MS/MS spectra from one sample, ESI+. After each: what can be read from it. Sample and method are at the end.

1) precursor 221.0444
161.023/1.000 C9H5O3+ (loss of C2H4O2);193.050/0.844 C10H9O4+ (loss of CO);133.029/0.470 C8H5O2+ (loss of C3H4O3);189.018/0.296;221.046/0.111 C11H9O5+ (precursor);151.039/0.102 C8H7O3+ (loss of C3H2O2);105.034/0.102 C7H5O+ (loss of C4H4O4);207.029/0.080 C10H7O5+ (loss of CH2);179.034/0.064 C9H7O4+ (loss of C2H2O);90.977/0.061;203.067/0.048;87.044/0.045;165.054/0.040;115.039/0.036;97.029/0.034;161.096/0.032;85.029/0.029;133.101/0.029;95.050/0.026;137.060/0.025;203.034/0.025;77.039/0.024;105.070/0.021;145.028/0.021;119.085/0.020;107.086/0.019;203.180/0.019;81.071/0.018;203.143/0.017;81.034/0.017;95.086/0.016;147.117/0.016;175.147/0.015;79.055/0.015;133.050/0.014;175.112/0.013
Call: Composition C11H9O5+; not identified further. Retention time: 180 s.

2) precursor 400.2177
115.039/1.000 C5H7O3+;97.029/0.796 C5H5O2+;85.029/0.750 C4H5O2+;133.050/0.668 C5H9O4+;87.045/0.463 C4H7O2+;145.050/0.442 C6H9O4+;127.039/0.272 C6H7O3+;163.060/0.111 C6H11O5+;150.076/0.103 C5H12NO4+;109.029/0.057 C6H5O2+;259.081/0.040;99.044/0.037;91.040/0.035;241.071/0.033;277.092/0.028;81.034/0.026;169.049/0.024;295.103/0.023;251.149/0.020;223.059/0.014;139.039/0.011
Call: C16H34NO10+; most likely C16H30O10 as [M+NH4]+. No structure assigned. Likely class: Fatty Acyls. Retention time: 182 s.
Chance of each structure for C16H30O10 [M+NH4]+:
CC(C)CCOC1OC(COC2OCC(O)C(O)C2O)C(O)C(O)C1O: 13%
CCCCCOC1OC(COC2OCC(O)C(O)C2O)C(O)C(O)C1O (in silico): 7%
none of these: 80%

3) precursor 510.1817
209.081/1.000 C11H13O4+;177.055/0.230 C10H9O3+;195.065/0.181 C10H11O4+;149.060/0.062 C9H9O2+;191.070/0.021;135.044/0.017;97.029/0.013;121.065/0.013
Call: Composition C20H32NO14+; not identified further. Retention time: 183 s.

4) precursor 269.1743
173.133/1.000 C13H17+ (loss of C2H8O4);187.148/0.610 C14H19+ (loss of CH6O4);171.117/0.470 C13H15+ (loss of C2H10O4);233.154/0.375 C15H21O2+ (loss of 2 H2O);133.101/0.369 C10H13+ (loss of C5H12O4);215.143/0.259 C15H19O+ (loss of 3 H2O);251.164/0.237 C15H23O3+ (loss of H2O);145.101/0.216 C11H13+ (loss of C4H12O4);159.117/0.207 C12H15+ (loss of C3H10O4);197.133/0.169 C15H17+ (loss of H8O4);119.086/0.130 C9H11+ (loss of C6H14O4);147.117/0.121 C11H15+ (loss of C4H10O4);177.127/0.106 C12H17O+ (loss of C3H8O3);131.086/0.105 C10H11+ (loss of C5H14O4);205.159/0.102 C14H21O+ (loss of CH2O2 + H2O);203.143/0.096 C14H19O+ (loss of CH6O3);105.070/0.083 C8H9+ (loss of C7H16O4);121.101/0.083 C9H13+ (loss of C6H12O4);81.070/0.082 C6H9+ (loss of C9H16O4);107.086/0.075 C8H11+ (loss of C7H14O4);173.097/0.074 C12H13O+ (loss of C3H12O3);93.070/0.069 C7H9+ (loss of C8H16O4);191.143/0.064 C13H19O+ (loss of C2H6O3);175.149/0.060 C13H19+ (loss of C2H6O4);157.101/0.059 C12H13+ (loss of C3H12O4);195.138/0.057 C12H19O2+ (loss of C3H6O2);172.124/0.055;97.065/0.054 C6H9O+ (loss of C9H16O3);158.109/0.054;111.081/0.053 C7H11O+ (loss of C8H14O3);123.081/0.052 C8H11O+ (loss of C7H14O3);161.096/0.052;95.086/0.051 C7H11+ (loss of C8H14O4);175.112/0.050 C12H15O+ (loss of C3H10O3);109.102/0.043 C8H13+ (loss of C7H12O4);143.086/0.042 C11H11+ (loss of C4H14O4)
Call: C15H25O4+; most likely C15H24O4 as [M+H]+. No structure assigned. Retention time: 183 s.

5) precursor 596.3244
167.070/1.000 C9H11O3+;388.147/0.557 C13H26NO12+;181.050/0.549 C9H9O4+;168.074/0.526;85.029/0.364 C4H5O2+;416.142/0.357 C14H26NO13+ (loss of C13H24);182.053/0.286;233.081/0.230 C13H13O4+;418.157/0.222 C14H28NO13+ (loss of C13H22);219.175/0.197 C15H23O+;234.084/0.196;107.050/0.193 C7H7O+;387.144/0.180;253.180/0.178 C15H25O3+;201.164/0.173 C15H21+;404.142/0.149;201.054/0.140 C12H9O3+;221.081/0.139 C12H13O4+;129.055/0.139 C6H9O3+;235.170/0.126 C15H23O2+;217.159/0.113 C15H21O+;237.185/0.110 C15H25O2+;173.060/0.103 C11H9O2+;415.138/0.102;222.084/0.096;202.057/0.091;145.101/0.083 C11H13+;207.175/0.080 C14H23O+;173.132/0.079 C13H17+;189.163/0.070 C14H21+;161.133/0.066 C12H17+;209.154/0.066 C13H21O2+;434.188/0.065 C15H32NO13+ (loss of C12H18);108.053/0.063;205.086/0.063 C12H13O3+;159.117/0.063 C12H15+
Call: Composition C27H50NO13+; not identified further. Retention time: 184 s.

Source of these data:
Source: Stachytarpheta cayennensis
MS platform: Q Exactive
Material: plant
Extract: methanol-water (4:1)
Latitude and longitude as deposited: 21.63 N, 158.04 W
Method: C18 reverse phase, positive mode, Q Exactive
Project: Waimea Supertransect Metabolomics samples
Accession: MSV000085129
